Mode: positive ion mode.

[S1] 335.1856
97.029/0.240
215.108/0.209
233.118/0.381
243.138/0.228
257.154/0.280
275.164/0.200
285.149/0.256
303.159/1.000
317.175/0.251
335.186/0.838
Ion formula C19H27O5+; adduct and structure open. (p = 1.00). Retention 8.5 min.
Peak formulas, by exact mass: m/z 335.186 C19H27O5+ precursor; m/z 317.175 C19H25O4+ loss of H2O; m/z 303.159 C18H23O4+ loss of CH4O; m/z 285.149 C18H21O3+ loss of CH6O2; m/z 275.164 C17H23O3+ loss of C2H4O2; m/z 257.154 C17H21O2+ loss of C2H6O3; m/z 243.138 C16H19O2+ loss of C3H8O3; m/z 233.118 C14H17O3+ loss of C5H10O2; m/z 215.108 C14H15O2+ loss of C5H12O3; m/z 97.029 C5H5O2+

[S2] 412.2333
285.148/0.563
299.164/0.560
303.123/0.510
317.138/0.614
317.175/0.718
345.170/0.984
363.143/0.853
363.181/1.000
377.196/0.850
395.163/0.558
Likely formula C21H30O7 ([M+NH4]+, ion C21H34NO7+). (p = 0.96). Retention 8.4 min.
Peak formulas, by exact mass: m/z 377.196 C21H29O6+ loss of H2O + NH3; m/z 363.181 C20H27O6+ loss of CH7NO; m/z 345.170 C20H25O5+ loss of CH9NO2; m/z 317.175 C19H25O4+ loss of C2H9NO3; m/z 317.138 C18H21O5+ loss of C3H13NO2; m/z 299.164 C19H23O3+ loss of C2H11NO4; m/z 285.148 C18H21O3+ loss of C3H13NO4

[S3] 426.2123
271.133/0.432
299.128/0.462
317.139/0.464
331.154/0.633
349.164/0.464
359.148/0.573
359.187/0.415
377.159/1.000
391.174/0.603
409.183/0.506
Likely formula C21H28O8 ([M+NH4]+, ion C21H32NO8+). (p = 0.98). Retention 8.5 min.
Peak formulas, by exact mass: m/z 391.174 C21H27O7+ loss of H2O + NH3; m/z 377.159 C20H25O7+ loss of CH7NO; m/z 359.148 C20H23O6+ loss of CH9NO2; m/z 349.164 C19H25O6+ loss of C2H7NO2; m/z 331.154 C19H23O5+ loss of C2H9NO3; m/z 317.139 C18H21O5+ loss of C3H11NO3; m/z 299.128 C18H19O4+ loss of C3H13NO4

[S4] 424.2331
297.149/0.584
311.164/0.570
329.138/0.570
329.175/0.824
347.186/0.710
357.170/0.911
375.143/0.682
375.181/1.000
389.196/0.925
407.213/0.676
Likely formula C22H30O7 ([M+NH4]+, ion C22H34NO7+). (p = 0.96). Retention 8.5 min.
Peak formulas, by exact mass: m/z 389.196 C22H29O6+ loss of H2O + NH3; m/z 375.181 C21H27O6+ loss of CH7NO; m/z 357.170 C21H25O5+ loss of CH9NO2; m/z 347.186 C20H27O5+ loss of C2H7NO2; m/z 329.175 C20H25O4+ loss of C2H9NO3; m/z 329.138 C19H21O5+ loss of C3H13NO2; m/z 311.164 C20H23O3+ loss of C2H11NO4; m/z 297.149 C19H21O3+ loss of C3H13NO4

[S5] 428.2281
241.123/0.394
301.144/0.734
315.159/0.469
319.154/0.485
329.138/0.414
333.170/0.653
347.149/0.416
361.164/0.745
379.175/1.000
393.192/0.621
Likely formula C21H30O8 ([M+NH4]+, ion C21H34NO8+). (p = 0.96). Retention 8.4 min.
Peak formulas, by exact mass: m/z 393.192 C21H29O7+ loss of H2O + NH3; m/z 379.175 C20H27O7+ loss of CH7NO; m/z 361.164 C20H25O6+ loss of CH9NO2; m/z 347.149 C19H23O6+ loss of C2H11NO2; m/z 333.170 C19H25O5+ loss of C2H9NO3; m/z 329.138 C19H21O5+ loss of C2H13NO3; m/z 319.154 C18H23O5+ loss of C3H11NO3; m/z 315.159 C19H23O4+ loss of C2H11NO4; m/z 301.144 C18H21O4+ loss of C3H13NO4

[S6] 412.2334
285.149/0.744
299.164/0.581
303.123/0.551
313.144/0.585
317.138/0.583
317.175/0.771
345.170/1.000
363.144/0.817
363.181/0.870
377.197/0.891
Likely formula C21H30O7 ([M+NH4]+, ion C21H34NO7+). (p = 0.96). Retention 8.5 min.
Peak formulas, by exact mass: m/z 377.197 C21H29O6+ loss of H2O + NH3; m/z 363.181 C20H27O6+ loss of CH7NO; m/z 345.170 C20H25O5+ loss of CH9NO2; m/z 317.175 C19H25O4+ loss of C2H9NO3; m/z 317.138 C18H21O5+ loss of C3H13NO2; m/z 313.144 C19H21O4+ loss of C2H13NO3; m/z 299.164 C19H23O3+ loss of C2H11NO4; m/z 285.149 C18H21O3+ loss of C3H13NO4

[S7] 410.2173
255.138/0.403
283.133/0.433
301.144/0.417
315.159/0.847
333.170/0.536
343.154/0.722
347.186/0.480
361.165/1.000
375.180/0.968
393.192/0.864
Likely formula C21H28O7 ([M+NH4]+, ion C21H32NO7+). (p = 0.93). Retention 8.3 min.
Peak formulas, by exact mass: m/z 393.192 C21H29O7+ loss of NH3; m/z 375.180 C21H27O6+ loss of H2O + NH3; m/z 361.165 C20H25O6+ loss of CH7NO; m/z 347.186 C20H27O5+ loss of CH5NO2; m/z 343.154 C20H23O5+ loss of CH9NO2; m/z 333.170 C19H25O5+ loss of C2H7NO2; m/z 315.159 C19H23O4+ loss of C2H9NO3; m/z 301.144 C18H21O4+ loss of C3H11NO3; m/z 283.133 C18H19O3+ loss of C3H13NO4

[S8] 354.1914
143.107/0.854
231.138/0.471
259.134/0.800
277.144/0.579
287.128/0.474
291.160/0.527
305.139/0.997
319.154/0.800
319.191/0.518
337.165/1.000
Likely formula C18H24O6 ([M+NH4]+, ion C18H28NO6+). (p = 0.90). Retention 8.4 min.
Peak formulas, by exact mass: m/z 337.165 C18H25O6+ loss of NH3; m/z 319.154 C18H23O5+ loss of H2O + NH3; m/z 305.139 C17H21O5+ loss of CH7NO; m/z 291.160 C17H23O4+ loss of CH5NO2; m/z 287.128 C17H19O4+ loss of CH9NO2; m/z 277.144 C16H21O4+ loss of C2H7NO2; m/z 259.134 C16H19O3+ loss of C2H9NO3; m/z 231.138 C15H19O2+ loss of C3H9NO4; m/z 143.107 C8H15O2+

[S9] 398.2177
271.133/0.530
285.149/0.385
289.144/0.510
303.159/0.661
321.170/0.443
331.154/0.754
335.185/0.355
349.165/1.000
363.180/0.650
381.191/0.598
Likely formula C20H28O7 ([M+NH4]+, ion C20H32NO7+). (p = 0.98). Retention 8.5 min.
Peak formulas, by exact mass: m/z 381.191 C20H29O7+ loss of NH3; m/z 363.180 C20H27O6+ loss of H2O + NH3; m/z 349.165 C19H25O6+ loss of CH7NO; m/z 335.185 C19H27O5+ loss of CH5NO2; m/z 331.154 C19H23O5+ loss of CH9NO2; m/z 321.170 C18H25O5+ loss of C2H7NO2; m/z 303.159 C18H23O4+ loss of C2H9NO3; m/z 289.144 C17H21O4+ loss of C3H11NO3; m/z 285.149 C18H21O3+ loss of C2H11NO4; m/z 271.133 C17H19O3+ loss of C3H13NO4

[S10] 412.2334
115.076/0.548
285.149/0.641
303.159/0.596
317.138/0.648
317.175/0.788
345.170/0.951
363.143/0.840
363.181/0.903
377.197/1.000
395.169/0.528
Likely formula C21H30O7 ([M+NH4]+, ion C21H34NO7+). (p = 0.96). Retention 8.3 min.
Peak formulas, by exact mass: m/z 377.197 C21H29O6+ loss of H2O + NH3; m/z 363.181 C20H27O6+ loss of CH7NO; m/z 345.170 C20H25O5+ loss of CH9NO2; m/z 317.175 C19H25O4+ loss of C2H9NO3; m/z 317.138 C18H21O5+ loss of C3H13NO2; m/z 303.159 C18H23O4+ loss of C3H11NO3; m/z 285.149 C18H21O3+ loss of C3H13NO4; m/z 115.076 C6H11O2+

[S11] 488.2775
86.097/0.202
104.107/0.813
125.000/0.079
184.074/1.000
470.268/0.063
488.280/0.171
LPC 16:4, C24H42NO7P, [M+H]+; lysophosphatidylcholine by its class-specific fragments. Retention 8.5 min.
Peak formulas, by exact mass: m/z 488.280 C24H43NO7P+ precursor; m/z 470.268 C24H41NO6P+ loss of H2O; m/z 184.074 C5H15NO4P+; m/z 125.000 C2H6O4P+; m/z 104.107 C5H14NO+; m/z 86.097 C5H12N+

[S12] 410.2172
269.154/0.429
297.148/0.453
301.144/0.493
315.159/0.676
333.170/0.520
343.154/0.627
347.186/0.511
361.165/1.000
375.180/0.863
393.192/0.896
Likely formula C21H28O7 ([M+NH4]+, ion C21H32NO7+). (p = 0.98). Retention 8.5 min.
Peak formulas, by exact mass: m/z 393.192 C21H29O7+ loss of NH3; m/z 375.180 C21H27O6+ loss of H2O + NH3; m/z 361.165 C20H25O6+ loss of CH7NO; m/z 347.186 C20H27O5+ loss of CH5NO2; m/z 343.154 C20H23O5+ loss of CH9NO2; m/z 333.170 C19H25O5+ loss of C2H7NO2; m/z 315.159 C19H23O4+ loss of C2H9NO3; m/z 301.144 C18H21O4+ loss of C3H11NO3; m/z 297.148 C19H21O3+ loss of C2H11NO4; m/z 269.154 C18H21O2+ loss of C3H11NO5

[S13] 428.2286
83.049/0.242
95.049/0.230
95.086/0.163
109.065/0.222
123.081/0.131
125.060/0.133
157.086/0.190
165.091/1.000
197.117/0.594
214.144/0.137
Likely formula C21H30O8 ([M+NH4]+, ion C21H34NO8+). (p = 0.97). Retention 8.3 min.
Peak formulas, by exact mass: m/z 214.144 C11H20NO3+; m/z 197.117 C11H17O3+; m/z 165.091 C10H13O2+; m/z 157.086 C8H13O3+; m/z 125.060 C7H9O2+; m/z 123.081 C8H11O+; m/z 109.065 C7H9O+; m/z 95.086 C7H11+; m/z 95.049 C6H7O+; m/z 83.049 C5H7O+

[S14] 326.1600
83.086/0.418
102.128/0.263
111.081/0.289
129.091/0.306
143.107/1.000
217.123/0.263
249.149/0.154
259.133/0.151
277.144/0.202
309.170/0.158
Ion formula C16H24NO6+; adduct and structure open. (p = 1.00). Retention 8.4 min.
Peak formulas, by exact mass: m/z 249.149 C15H21O3+ loss of CH3NO3; m/z 217.123 C14H17O2+ loss of C2H7NO4; m/z 143.107 C8H15O2+ loss of C8H9NO4; m/z 129.091 C7H13O2+ loss of C9H11NO4; m/z 111.081 C7H11O+; m/z 83.086 C6H11+

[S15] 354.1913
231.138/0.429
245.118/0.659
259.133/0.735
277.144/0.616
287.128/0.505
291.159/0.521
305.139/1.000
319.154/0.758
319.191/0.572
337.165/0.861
Ion formula C18H28NO6+; adduct and structure open. (p = 1.00). Retention 8.5 min.
Peak formulas, by exact mass: m/z 337.165 C18H25O6+ loss of NH3; m/z 319.154 C18H23O5+ loss of H2O + NH3; m/z 305.139 C17H21O5+ loss of CH7NO; m/z 291.159 C17H23O4+ loss of CH5NO2; m/z 287.128 C17H19O4+ loss of CH9NO2; m/z 277.144 C16H21O4+ loss of C2H7NO2; m/z 259.133 C16H19O3+ loss of C2H9NO3; m/z 245.118 C15H17O3+ loss of C3H11NO3; m/z 231.138 C15H19O2+ loss of C3H9NO4

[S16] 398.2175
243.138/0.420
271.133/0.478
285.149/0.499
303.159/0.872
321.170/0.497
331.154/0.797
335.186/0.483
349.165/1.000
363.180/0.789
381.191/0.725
Likely formula C20H28O7 ([M+NH4]+, ion C20H32NO7+). (p = 0.99). Retention 8.3 min.
Peak formulas, by exact mass: m/z 381.191 C20H29O7+ loss of NH3; m/z 363.180 C20H27O6+ loss of H2O + NH3; m/z 349.165 C19H25O6+ loss of CH7NO; m/z 335.186 C19H27O5+ loss of CH5NO2; m/z 331.154 C19H23O5+ loss of CH9NO2; m/z 321.170 C18H25O5+ loss of C2H7NO2; m/z 303.159 C18H23O4+ loss of C2H9NO3; m/z 285.149 C18H21O3+ loss of C2H11NO4; m/z 271.133 C17H19O3+ loss of C3H13NO4

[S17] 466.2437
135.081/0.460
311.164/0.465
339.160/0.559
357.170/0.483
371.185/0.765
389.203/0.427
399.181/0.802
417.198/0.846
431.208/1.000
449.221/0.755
Likely formula C24H32O8 ([M+NH4]+, ion C24H36NO8+). (p = 0.96). Retention 8.3 min.
Peak formulas, by exact mass: m/z 431.208 C24H31O7+ loss of H2O + NH3; m/z 399.181 C23H27O6+ loss of CH9NO2; m/z 371.185 C22H27O5+ loss of C2H9NO3; m/z 357.170 C21H25O5+ loss of C3H11NO3; m/z 339.160 C21H23O4+ loss of C3H13NO4; m/z 135.081 C9H11O+

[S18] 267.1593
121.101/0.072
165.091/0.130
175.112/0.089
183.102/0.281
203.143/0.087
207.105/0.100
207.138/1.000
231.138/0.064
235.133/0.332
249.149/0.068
Ion formula C15H23O4+; adduct and structure open. (p = 1.00). Retention 8.5 min.
Peak formulas, by exact mass: m/z 249.149 C15H21O3+ loss of H2O; m/z 235.133 C14H19O3+ loss of CH4O; m/z 231.138 C15H19O2+ loss of 2 H2O; m/z 207.138 C13H19O2+ loss of C2H4O2; m/z 203.143 C14H19O+ loss of CH2O2 + H2O; m/z 183.102 C10H15O3+ loss of C5H8O; m/z 175.112 C12H15O+ loss of C3H8O3; m/z 165.091 C10H13O2+ loss of C5H10O2; m/z 121.101 C9H13+ loss of C6H10O4

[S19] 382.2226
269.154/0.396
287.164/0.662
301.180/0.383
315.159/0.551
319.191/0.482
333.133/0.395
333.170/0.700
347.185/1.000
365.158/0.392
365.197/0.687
Likely formula C20H28O6 ([M+NH4]+, ion C20H32NO6+). (p = 0.97). Retention 8.4 min.
Peak formulas, by exact mass: m/z 365.197 C20H29O6+ loss of NH3; m/z 347.185 C20H27O5+ loss of H2O + NH3; m/z 333.170 C19H25O5+ loss of CH7NO; m/z 319.191 C19H27O4+ loss of CH5NO2; m/z 315.159 C19H23O4+ loss of CH9NO2; m/z 301.180 C19H25O3+ loss of CH7NO3; m/z 287.164 C18H23O3+ loss of C2H9NO3; m/z 269.154 C18H21O2+ loss of C2H11NO4

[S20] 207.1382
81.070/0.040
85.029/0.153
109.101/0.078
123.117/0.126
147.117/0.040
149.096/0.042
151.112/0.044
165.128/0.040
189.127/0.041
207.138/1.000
Ion formula C13H19O2+; adduct and structure open. (p = 0.99). Retention 8.3 min.
Peak formulas, by exact mass: m/z 207.138 C13H19O2+ precursor; m/z 189.127 C13H17O+ loss of H2O; m/z 165.128 C11H17O+ loss of C2H2O; m/z 151.112 C10H15O+ loss of C3H4O; m/z 149.096 C10H13O+ loss of C3H6O; m/z 147.117 C11H15+ loss of C2H4O2; m/z 123.117 C9H15+ loss of C4H4O2; m/z 109.101 C8H13+ loss of C5H6O2; m/z 85.029 C4H5O2+ loss of C9H14; m/z 81.070 C6H9+ loss of C7H10O2

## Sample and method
Source given for the study: Ocean Environmental Samples
MS platform: Q Exactive
Method: Q Exactive
Title: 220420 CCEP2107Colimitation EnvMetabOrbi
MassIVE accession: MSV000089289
